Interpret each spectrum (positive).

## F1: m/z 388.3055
339.2538  20 C20H35O4+ / 325.2375  100 C19H33O4+ / 321.2417  6 / 307.2267  73 / 289.2161  55 / 279.2313  33 / 271.2055  11 C19H27O+ / 251.2362  15 / 229.1952  7 / 167.1063  7 C10H15O2+ / 153.0912  7 C9H13O2+ / 149.1328  7 C11H17+ / 147.1169  7 C11H15+ / 137.1326  7 C10H17+ / 135.1168  8 C10H15+ / 133.1011  6 C10H13+ / 123.1169  11 C9H15+ / 121.1012  12 C9H13+ / 111.0443  19 C6H7O2+ / 109.1014  13 C8H13+ / 107.0857  8 C8H11+ / 99.0444  7 C5H7O2+ / 97.1014  9 C7H13+ / 95.0860  16 C7H11+ / 83.0858  11 C6H11+ / 81.0702  18 C6H9+ / 69.0705  9 C5H9+ / 67.0549  10 C5H7+
Annotation: Likely formula C21H38O5 ([M+NH4]+, ion C21H42NO5+). (p = 0.98). Retention 11.2 min.

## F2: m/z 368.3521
368.3525  100 C23H46NO2+ (precursor) / 350.3424  16 C23H44NO+ / 333.3149  3 / 149.1325  2 C11H17+ / 147.1164  2 C11H15+ / 142.1592  2 C9H20N+ / 139.1119  2 C9H15O+ / 137.1327  2 C10H17+ / 135.1171  2 C10H15+ / 133.1016  2 C10H13+ / 125.1327  3 C9H17+ / 123.1174  3 C9H15+ / 121.1014  2 C9H13+ / 111.1172  10 C8H15+ / 111.0808  2 C7H11O+ / 109.1014  4 C8H13+ / 107.0859  2 C8H11+ / 97.1017  16 C7H13+ / 95.0858  4 C7H11+ / 93.0702  2 C7H9+ / 85.1016  2 C6H13+ / 83.0861  16 C6H11+ / 81.0704  5 C6H9+ / 71.0861  3 C5H11+ / 69.0706  16 C5H9+ / 67.0549  3 C5H7+ / 57.0707  5 C4H9+ / 55.0550  5 C4H7+
Annotation: Composition C23H46NO2+; not identified further. (p = 0.99). Retention 11.3 min.

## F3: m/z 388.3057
339.2552  13 / 325.2375  100 C19H33O4+ / 307.2271  58 C19H31O3+ / 289.2172  14 C19H29O2+ / 279.2318  29 C18H31O2+ / 261.2207  4 / 251.2376  18 C17H31O+ / 147.1168  4 C11H15+ / 135.1170  7 C10H15+ / 135.0812  5 C9H11O+ / 121.1015  11 C9H13+ / 115.0393  4 C5H7O3+ / 111.0447  15 C6H7O2+ / 109.1015  10 C8H13+ / 107.0860  7 C8H11+ / 95.0860  11 C7H11+ / 83.0860  8 C6H11+ / 81.0706  10 C6H9+ / 69.0705  6 C5H9+ / 67.0550  7 C5H7+
Annotation: Likely formula C21H38O5 ([M+NH4]+, ion C21H42NO5+). (p = 0.97). Retention 11.3 min.

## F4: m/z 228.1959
228.1970  11 C13H26NO2+ (precursor) / 211.1695  9 C13H23O2+ / 210.1853  6 C13H24NO+ / 193.1589  25 C13H21O+ / 175.1483  61 C13H19+ / 151.1480  11 C11H19+ / 149.1327  8 C11H17+ / 147.1169  11 C11H15+ / 137.0963  9 / 135.1171  6 C10H15+ / 133.1013  19 C10H13+ / 123.1171  10 C9H15+ / 119.0858  13 C9H11+ / 111.0808  10 C7H11O+ / 109.1015  62 C8H13+ / 107.0856  7 C8H11+ / 105.0701  5 C8H9+ / 97.1016  29 C7H13+ / 97.0651  8 C6H9O+ / 95.0860  100 C7H11+ / 93.0704  12 C7H9+ / 85.0653  6 C5H9O+ / 83.0861  47 C6H11+ / 81.0704  42 C6H9+ / 71.0498  6 C4H7O+ / 69.0706  22 C5H9+ / 67.0549  24 C5H7+ / 55.0550  16 C4H7+
Annotation: Composition C13H26NO2+; not identified further. Likely class: Fatty Acyls. (p = 1.00). Retention 11.2 min.

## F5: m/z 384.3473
338.3418  100 C22H44NO+ / 321.3156  29 C22H41O+ / 303.3044  22 / 163.1481  7 C12H19+ / 149.1326  11 C11H17+ / 142.1228  7 C8H16NO+ / 135.1170  19 C10H15+ / 123.1168  8 C9H15+ / 121.1017  15 C9H13+ / 114.0919  10 C6H12NO+ / 111.1172  17 C8H15+ / 111.0809  11 C7H11O+ / 109.1017  15 C8H13+ / 107.0858  10 C8H11+ / 100.0760  9 C5H10NO+ / 97.1017  30 C7H13+ / 97.0649  7 C6H9O+ / 95.0861  22 C7H11+ / 93.0702  7 C7H9+ / 85.1017  10 C6H13+ / 83.0862  37 C6H11+ / 81.0705  23 C6H9+ / 71.0861  16 C5H11+ / 70.0715  8 / 69.0706  22 C5H9+ / 67.0549  8 C5H7+ / 57.0707  23 C4H9+ / 55.0549  7 C4H7+
Annotation: Likely formula C23H45NO3 ([M+H]+, ion C23H46NO3+). (p = 0.96). Retention 11.3 min.
Structure candidates for C23H45NO3 [M+H]+, most likely first: 23-amino-23-oxotricosanoic acid, NC(=O)CCCCCCCCCCCCCCCCCCCCCC(=O)O: 0.14; something else: 0.86

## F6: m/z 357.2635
311.2219  32 C18H31O4+ / 293.2114  52 C18H29O3+ / 279.2318  54 C18H31O2+ / 275.2004  58 C18H27O2+ / 247.2060  54 C17H27O+ / 240.2320  26 / 229.1955  34 C17H25+ / 173.1325  20 C13H17+ / 165.1277  22 C11H17O+ / 163.1482  23 C12H19+ / 151.1117  19 C10H15O+ / 149.1325  23 C11H17+ / 147.1172  32 C11H15+ / 137.1327  20 C10H17+ / 135.1172  33 C10H15+ / 133.1014  31 C10H13+ / 123.1170  40 C9H15+ / 121.1014  40 C9H13+ / 119.0855  22 C9H11+ / 109.1016  70 C8H13+ / 107.0860  32 C8H11+ / 97.1018  24 C7H13+ / 95.0860  100 C7H11+ / 93.0704  25 C7H9+ / 83.0861  32 C6H11+ / 81.0705  83 C6H9+ / 69.0706  27 C5H9+ / 67.0549  53 C5H7+
Annotation: Likely formula C20H36O5 ([M+H]+, ion C20H37O5+). (p = 0.94). Retention 10.9 min.

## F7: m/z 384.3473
338.3419  100 C22H44NO+ / 321.3154  29 C22H41O+ / 320.2669  7 / 303.3055  19 C22H39+ / 163.1481  7 C12H19+ / 149.1328  13 C11H17+ / 139.1118  8 C9H15O+ / 135.1172  16 C10H15+ / 123.1171  10 C9H15+ / 121.1014  15 C9H13+ / 114.0918  10 C6H12NO+ / 111.1172  20 C8H15+ / 111.0808  10 C7H11O+ / 109.1015  16 C8H13+ / 107.0857  9 C8H11+ / 100.0760  7 C5H10NO+ / 97.1017  30 C7H13+ / 97.0653  7 C6H9O+ / 95.0860  21 C7H11+ / 93.0704  6 C7H9+ / 85.1017  9 C6H13+ / 83.0861  29 C6H11+ / 81.0705  13 C6H9+ / 71.0863  17 C5H11+ / 69.0706  24 C5H9+ / 67.0549  8 C5H7+ / 57.0707  20 C4H9+ / 55.0549  11 C4H7+
Annotation: Likely formula C23H45NO3 ([M+H]+, ion C23H46NO3+). (p = 0.96). Retention 11.4 min.
Structure candidates for C23H45NO3 [M+H]+, most likely first: 23-amino-23-oxotricosanoic acid, NC(=O)CCCCCCCCCCCCCCCCCCCCCC(=O)O: 0.14; something else: 0.86

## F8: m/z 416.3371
367.2838  28 / 353.2686  36 / 335.2575  53 / 321.2788  75 / 317.2470  63 / 307.2620  27 / 289.2528  52 C20H33O+ / 271.2418  22 / 225.1852  20 C14H25O2+ / 193.1591  21 C13H21O+ / 175.1481  17 C13H19+ / 153.1274  16 C10H17O+ / 151.1484  14 C11H19+ / 149.1323  19 C11H17+ / 137.1327  23 C10H17+ / 135.1170  26 C10H15+ / 133.1013  16 C10H13+ / 123.1169  32 C9H15+ / 123.0806  14 C8H11O+ / 121.1014  23 C9H13+ / 109.1016  75 C8H13+ / 97.1017  24 C7H13+ / 95.0859  100 C7H11+ / 83.0860  29 C6H11+ / 81.0704  79 C6H9+ / 69.0705  22 C5H9+ / 67.0550  18 C5H7+ / 57.0706  15 C4H9+
Annotation: Likely formula C23H42O5 ([M+NH4]+, ion C23H46NO5+). (p = 0.98). Retention 11.5 min.

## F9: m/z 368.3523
368.3524  100 C23H46NO2+ (precursor) / 350.3417  12 / 333.3157  2 C23H41O+ / 322.3105  4 C21H40NO+ / 175.1481  2 C13H19+ / 147.1171  2 C11H15+ / 142.1589  2 C9H20N+ / 139.1120  2 C9H15O+ / 135.1169  2 C10H15+ / 133.1016  2 C10H13+ / 125.1327  3 C9H17+ / 125.0964  2 C8H13O+ / 123.1171  2 C9H15+ / 121.1013  3 C9H13+ / 111.1172  8 C8H15+ / 109.1014  5 C8H13+ / 107.0857  2 C8H11+ / 97.1016  16 C7H13+ / 97.0652  2 C6H9O+ / 95.0860  7 C7H11+ / 85.1017  2 C6H13+ / 83.0861  17 C6H11+ / 81.0706  6 C6H9+ / 71.0862  4 C5H11+ / 69.0706  15 C5H9+ / 67.0549  3 C5H7+ / 57.0707  6 C4H9+ / 55.0551  5 C4H7+
Annotation: Composition C23H46NO2+; not identified further. (p = 0.99). Retention 11.4 min.

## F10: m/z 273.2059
273.2063  70 C15H29O4+ (precursor) / 259.1906  10 / 227.2003  13 / 223.1692  12 C14H23O2+ / 205.1594  8 C14H21O+ / 195.1744  60 C13H23O+ / 187.1483  36 C14H19+ / 177.1639  100 C13H21+ / 139.1120  9 / 135.1169  27 C10H15+ / 131.0857  10 C10H11+ / 125.0962  10 C8H13O+ / 121.1014  58 C9H13+ / 111.1169  16 C8H15+ / 111.0808  14 C7H11O+ / 109.1015  23 C8H13+ / 107.0859  31 C8H11+ / 97.1016  30 C7H13+ / 97.0652  16 C6H9O+ / 95.0860  62 C7H11+ / 93.0704  16 C7H9+ / 83.0861  26 C6H11+ / 81.0704  42 C6H9+ / 71.0862  10 C5H11+ / 69.0706  27 C5H9+ / 67.0549  20 C5H7+ / 57.0707  11 C4H9+ / 55.0549  10 C4H7+
Annotation: Level 3: related to the [M+H]+ ion of methyl (2E,6E,10R)-10,11-dihydroxy-3,7,11-trimethyldodeca-2,6-dienoate, COC(=O)C=C(C)CCC=C(C)CCC(O)C(C)(C)O, with -C (-12.0000 Da). 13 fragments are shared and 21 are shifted. Likely C15H28O4, observed as [M+H]+. The link is tentative. Retention 11.0 min.

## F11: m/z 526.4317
327.2013  37 / 177.1122  22 / 133.0861  68 / 89.0602  100 / 85.1017  4 C6H13+ / 71.0862  6 C5H11+ / 57.0707  4 C4H9+
Annotation: Likely formula C27H56O8 ([M+NH4]+, ion C27H60NO8+). (p = 0.99). Retention 11.3 min.
Structure candidates for C27H56O8 [M+NH4]+, most likely first: CCCCCCCCCCCCCOCCOCCOCCOCCOCCOCCOCCO: 0.19; CCCCCCCCCCCC(C)OCCOCCOCCOCCOCCOCCOCCO (in silico): 0.10; something else: 0.71

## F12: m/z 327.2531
277.2163  100 C18H29O2+ / 259.2062  5 C18H27O+ / 249.2214  20 C17H29O+ / 231.2112  7 C17H27+ / 179.1430  4 C12H19O+ / 165.1275  5 C11H17O+ / 135.1169  4 C10H15+ / 133.1013  6 C10H13+ / 133.0863  4 / 123.1172  4 C9H15+ / 121.1015  7 C9H13+ / 109.1016  7 C8H13+ / 107.0859  7 C8H11+ / 97.1016  6 C7H13+ / 95.0860  9 C7H11+ / 95.0164  11 / 93.0703  5 C7H9+ / 89.0602  8 / 83.0861  7 C6H11+ / 81.0704  9 C6H9+ / 69.0706  8 C5H9+ / 67.0549  4 C5H7+
Annotation: Likely formula C19H34O4 ([M+H]+, ion C19H35O4+). (p = 0.87). Retention 10.9 min.

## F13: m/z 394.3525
195.1229  100 C8H19O5+ / 177.1125  8 / 151.0967  8 C6H15O4+ / 133.0861  44 / 107.0706  10 C4H11O3+ / 89.0602  85
Annotation: Likely formula C21H44O5 ([M+NH4]+, ion C21H48NO5+). Likely class: Organooxygen compounds. (p = 0.98). Retention 11.3 min.
Structure candidates for C21H44O5 [M+NH4]+, most likely first: 2-[2-[2-(2-tridecoxyethoxy)ethoxy]ethoxy]ethanol, CCCCCCCCCCCCCOCCOCCOCCOCCO: 0.13; 2-[2-[2-(2-tridecan-7-yloxyethoxy)ethoxy]ethoxy]ethanol, CCCCCCC(CCCCCC)OCCOCCOCCOCCO: 0.06; CCCCCCCCCCCC(C)OCCOCCOCCOCCO (in silico): 0.04; something else: 0.77

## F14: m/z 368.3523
368.3523  100 C23H46NO2+ (precursor) / 350.3418  15 / 333.3152  2 / 322.3102  7 / 175.1481  2 C13H19+ / 163.1481  2 C12H19+ / 149.1330  2 C11H17+ / 147.1171  2 C11H15+ / 142.1589  2 C9H20N+ / 137.1327  2 C10H17+ / 135.1168  3 C10H15+ / 133.1015  2 C10H13+ / 125.1329  4 C9H17+ / 123.1170  3 C9H15+ / 121.1013  3 C9H13+ / 111.1171  9 C8H15+ / 109.1015  6 C8H13+ / 107.0856  2 C8H11+ / 97.1016  18 C7H13+ / 95.0860  9 C7H11+ / 85.1017  3 C6H13+ / 83.0861  17 C6H11+ / 81.0704  6 C6H9+ / 71.0863  4 C5H11+ / 69.0706  18 C5H9+ / 67.0549  3 C5H7+ / 57.0707  7 C4H9+ / 55.0550  6 C4H7+
Annotation: Composition C23H46NO2+; not identified further. Likely class: Fatty Acyls. (p = 0.99). Retention 11.5 min.

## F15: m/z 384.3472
338.3419  100 C22H44NO+ / 321.3156  31 C22H41O+ / 303.3046  20 / 163.1482  7 C12H19+ / 149.1330  12 C11H17+ / 137.1325  6 C10H17+ / 135.1170  18 C10H15+ / 128.1072  6 C7H14NO+ / 123.1171  6 C9H15+ / 121.1016  14 C9H13+ / 114.0916  10 C6H12NO+ / 111.1173  17 C8H15+ / 111.0808  9 C7H11O+ / 109.1016  16 C8H13+ / 107.0860  7 C8H11+ / 100.0761  10 C5H10NO+ / 97.1017  34 C7H13+ / 97.0652  8 C6H9O+ / 95.0860  22 C7H11+ / 93.0703  6 C7H9+ / 85.1018  8 C6H13+ / 83.0861  33 C6H11+ / 81.0705  18 C6H9+ / 71.0862  18 C5H11+ / 69.0705  26 C5H9+ / 67.0550  10 C5H7+ / 57.0707  23 C4H9+ / 55.0551  9 C4H7+
Annotation: Likely formula C23H45NO3 ([M+H]+, ion C23H46NO3+). (p = 0.95). Retention 11.1 min.
Structure candidates for C23H45NO3 [M+H]+, most likely first: 23-amino-23-oxotricosanoic acid, NC(=O)CCCCCCCCCCCCCCCCCCCCCC(=O)O: 0.14; something else: 0.86

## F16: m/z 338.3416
338.3416  100 C22H44NO+ (precursor) / 321.3153  34 C22H41O+ / 303.3047  32 C22H39+ / 163.1483  12 C12H19+ / 149.1326  18 C11H17+ / 135.1171  35 C10H15+ / 128.1072  14 C7H14NO+ / 125.0962  13 C8H13O+ / 123.1171  15 C9H15+ / 121.1014  26 C9H13+ / 114.0917  21 C6H12NO+ / 111.1171  32 C8H15+ / 111.0808  15 C7H11O+ / 109.1015  25 C8H13+ / 107.0860  18 C8H11+ / 100.0761  19 C5H10NO+ / 97.1016  61 C7H13+ / 97.0653  20 C6H9O+ / 95.0860  35 C7H11+ / 93.0703  12 C7H9+ / 85.1017  18 C6H13+ / 83.0861  71 C6H11+ / 81.0704  34 C6H9+ / 71.0862  39 C5H11+ / 69.0706  65 C5H9+ / 67.0549  17 C5H7+ / 57.0707  52 C4H9+ / 55.0550  24 C4H7+
Annotation: Composition C22H44NO+; not identified further. Likely class: Fatty Acyls. (p = 1.00). Retention 11.3 min.

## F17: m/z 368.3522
368.3525  100 C23H46NO2+ (precursor) / 350.3425  15 C23H44NO+ / 333.3148  3 / 224.2016  2 C14H26NO+ / 161.1328  2 C12H17+ / 149.1325  2 C11H17+ / 147.1170  2 C11H15+ / 142.1589  2 C9H20N+ / 139.1114  2 C9H15O+ / 135.1171  3 C10H15+ / 133.1012  2 C10H13+ / 125.1329  3 C9H17+ / 123.1171  3 C9H15+ / 121.1013  3 C9H13+ / 111.1173  9 C8H15+ / 109.1015  4 C8H13+ / 107.0859  3 C8H11+ / 97.1016  21 C7H13+ / 95.0859  6 C7H11+ / 93.0703  2 C7H9+ / 85.1016  3 C6H13+ / 83.0861  19 C6H11+ / 81.0705  6 C6H9+ / 71.0862  4 C5H11+ / 69.0706  19 C5H9+ / 67.0549  3 C5H7+ / 57.0707  6 C4H9+ / 55.0550  7 C4H7+
Annotation: Composition C23H46NO2+; not identified further. Likely class: Fatty Acyls. (p = 0.99). Retention 11.2 min.

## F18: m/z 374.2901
325.2387  9 C19H33O4+ / 311.2217  100 C18H31O4+ / 293.2112  39 C18H29O3+ / 275.2009  11 C18H27O2+ / 265.2160  15 / 247.2057  5 C17H27O+ / 237.2215  17 C16H29O+ / 219.2108  4 / 135.1167  4 C10H15+ / 121.1015  7 C9H13+ / 111.0444  15 C6H7O2+ / 109.1011  6 C8H13+ / 107.0858  4 C8H11+ / 95.0860  8 C7H11+ / 81.0704  6 C6H9+
Annotation: Likely formula C20H36O5 ([M+NH4]+, ion C20H40NO5+). (p = 0.99). Retention 11.1 min.

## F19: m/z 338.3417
338.3416  100 C22H44NO+ (precursor) / 321.3154  37 C22H41O+ / 303.3045  37 / 163.1483  12 C12H19+ / 149.1327  18 C11H17+ / 135.1170  26 C10H15+ / 128.1073  11 C7H14NO+ / 125.0965  12 C8H13O+ / 123.1169  14 C9H15+ / 121.1014  24 C9H13+ / 114.0916  19 C6H12NO+ / 111.1172  26 C8H15+ / 111.0808  18 C7H11O+ / 109.1015  24 C8H13+ / 107.0858  14 C8H11+ / 100.0760  18 C5H10NO+ / 97.1016  64 C7H13+ / 97.0652  15 C6H9O+ / 95.0860  33 C7H11+ / 93.0704  13 C7H9+ / 85.1017  22 C6H13+ / 83.0861  62 C6H11+ / 81.0705  34 C6H9+ / 71.0862  33 C5H11+ / 69.0706  52 C5H9+ / 67.0549  13 C5H7+ / 57.0707  44 C4H9+ / 55.0550  18 C4H7+
Annotation: Composition C22H44NO+; not identified further. Likely class: Fatty Acyls. (p = 1.00). Retention 11.5 min.

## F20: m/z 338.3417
338.3418  100 C22H44NO+ (precursor) / 321.3153  35 C22H41O+ / 303.3049  33 C22H39+ / 149.1328  20 C11H17+ / 135.1170  26 C10H15+ / 128.1073  13 C7H14NO+ / 125.1327  12 C9H17+ / 125.0963  14 C8H13O+ / 123.1171  14 C9H15+ / 121.1015  27 C9H13+ / 114.0916  19 C6H12NO+ / 111.1172  34 C8H15+ / 111.0808  14 C7H11O+ / 109.1015  26 C8H13+ / 107.0859  13 C8H11+ / 100.0762  16 C5H10NO+ / 97.1016  60 C7H13+ / 97.0653  16 C6H9O+ / 95.0860  41 C7H11+ / 93.0703  12 C7H9+ / 85.1017  19 C6H13+ / 83.0861  66 C6H11+ / 81.0705  37 C6H9+ / 71.0862  32 C5H11+ / 69.0706  57 C5H9+ / 67.0549  14 C5H7+ / 57.0707  46 C4H9+ / 55.0550  19 C4H7+
Annotation: Composition C22H44NO+; not identified further. Likely class: Fatty Acyls. (p = 1.00). Retention 11.2 min.

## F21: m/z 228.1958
228.1972  10 C13H26NO2+ (precursor) / 211.1696  8 C13H23O2+ / 210.1855  6 C13H24NO+ / 193.1589  28 C13H21O+ / 175.1483  60 C13H19+ / 151.1482  11 C11H19+ / 149.1326  8 C11H17+ / 147.1169  9 C11H15+ / 137.0962  8 / 133.1013  18 C10H13+ / 123.1171  8 C9H15+ / 121.1013  6 C9H13+ / 119.0858  14 C9H11+ / 111.0808  12 C7H11O+ / 109.1015  63 C8H13+ / 107.0859  6 C8H11+ / 105.0702  6 C8H9+ / 97.1016  31 C7H13+ / 97.0653  9 C6H9O+ / 95.0860  100 C7H11+ / 93.0704  10 C7H9+ / 85.0653  7 C5H9O+ / 83.0861  47 C6H11+ / 81.0705  41 C6H9+ / 71.0498  6 C4H7O+ / 69.0706  22 C5H9+ / 67.0549  30 C5H7+ / 55.0550  16 C4H7+
Annotation: Composition C13H26NO2+; not identified further. (p = 1.00). Retention 11.4 min.

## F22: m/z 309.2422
277.2163  100 C18H29O2+ / 241.1951  13 C18H25+ / 231.2112  21 C17H27+ / 165.1275  12 C11H17O+ / 161.1326  20 C12H17+ / 151.1121  30 C10H15O+ / 149.1327  16 C11H17+ / 147.1170  25 C11H15+ / 135.1170  25 C10H15+ / 133.1015  19 C10H13+ / 125.0964  14 C8H13O+ / 121.1015  20 C9H13+ / 119.0857  14 C9H11+ / 109.1017  21 C8H13+ / 107.0860  28 C8H11+ / 105.0704  17 C8H9+ / 97.1017  17 C7H13+ / 95.0860  31 C7H11+ / 95.0497  18 C6H7O+ / 93.0704  27 C7H9+ / 91.0546  13 C7H7+ / 83.0860  23 C6H11+ / 81.0704  35 C6H9+ / 79.0549  15 C6H7+ / 69.0706  33 C5H9+ / 67.0549  26 C5H7+ / 57.0708  13 C4H9+ / 55.0550  13 C4H7+
Annotation: Composition C19H33O3+; not identified further. Likely class: Fatty Acyls. (p = 0.99). Retention 11.3 min.

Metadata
Source given for the study: environmental samples
Preparation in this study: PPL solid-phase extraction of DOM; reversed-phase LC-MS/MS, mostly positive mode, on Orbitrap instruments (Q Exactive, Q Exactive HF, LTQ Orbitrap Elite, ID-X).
Material: algae extract 5% in marine DOM
Method: laboratory 7
Extract: PPL solid-phase extraction
Title: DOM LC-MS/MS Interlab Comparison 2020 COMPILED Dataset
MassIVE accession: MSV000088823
